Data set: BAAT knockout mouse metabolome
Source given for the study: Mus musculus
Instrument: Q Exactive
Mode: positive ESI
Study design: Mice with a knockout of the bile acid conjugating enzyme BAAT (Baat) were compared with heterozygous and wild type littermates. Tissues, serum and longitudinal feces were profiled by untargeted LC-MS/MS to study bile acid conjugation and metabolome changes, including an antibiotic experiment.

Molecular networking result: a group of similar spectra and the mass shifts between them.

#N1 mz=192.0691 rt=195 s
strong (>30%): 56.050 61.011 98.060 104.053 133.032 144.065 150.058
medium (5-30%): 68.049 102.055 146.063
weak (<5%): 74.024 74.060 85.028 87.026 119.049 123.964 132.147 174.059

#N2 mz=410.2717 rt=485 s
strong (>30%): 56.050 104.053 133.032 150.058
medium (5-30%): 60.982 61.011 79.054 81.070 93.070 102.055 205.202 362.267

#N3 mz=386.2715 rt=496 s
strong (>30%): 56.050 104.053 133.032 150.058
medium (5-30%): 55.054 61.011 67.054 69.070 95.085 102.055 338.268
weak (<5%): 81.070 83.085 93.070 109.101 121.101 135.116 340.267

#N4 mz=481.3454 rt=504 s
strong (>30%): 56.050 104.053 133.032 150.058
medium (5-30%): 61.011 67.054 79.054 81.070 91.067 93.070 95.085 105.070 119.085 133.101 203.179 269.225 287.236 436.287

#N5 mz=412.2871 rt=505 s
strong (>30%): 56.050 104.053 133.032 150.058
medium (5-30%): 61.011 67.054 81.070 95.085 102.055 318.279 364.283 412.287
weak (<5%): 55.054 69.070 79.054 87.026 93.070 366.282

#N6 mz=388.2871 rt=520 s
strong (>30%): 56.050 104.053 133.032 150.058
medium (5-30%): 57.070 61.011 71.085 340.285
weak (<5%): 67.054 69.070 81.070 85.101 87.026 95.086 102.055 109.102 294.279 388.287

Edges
N6 - N3: 2.016 (+H2)
N5 - N6: 24.000 (+C2)
N6 - N1: 196.218 (+C14H28)
N2 - N3: 24.000 (+C2)
N4 - N5: 69.058 (+C4H7N)

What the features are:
N6: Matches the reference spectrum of Met-C16:0. Formula C21H41NO3S, ion [M+H]+, structure CCCCCCCCCCCCCCCC(=O)NC(CCSC)C(=O)O. Chain isomers are possible.
N3: The precursor loses CH4S (methanethiol) to 338.268. Lipid FA 16:1 amide of methionine (C21H39NO3S, [M+H]+), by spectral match. The chain is known only by its carbons and double bonds. Compound class: N-acyl amide.
N5: [M+H]+ of FA 18:2 amide of methionine, C23H41NO3S; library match, given at the level the spectrum supports. Belongs to N-acyl amide.
N1: Losses: CH4S (methanethiol) to 144.065. Putatively N-acetyl-dl-methionine (C7H13NO3S, [M+H]+): CSCCC(NC(C)=O)C(=O)O The spectrum does not separate it from CCCC(=O)NC(CS)C(=O)O. Belongs to Organic acids and derivatives / Carboxylic acids and derivatives.
N2: Main product ions: 150.058 C5H12NO2S+, 104.053 C4H10NS+. C23H40NO3S+; most likely C23H39NO3S as [M+H]+. No structure assigned. Class: Carboxylic acids and derivatives. Estimated probability 0.98.
N4: C27H49N2O3S+; most likely C27H45NO3S as [M+NH4]+. No structure assigned.
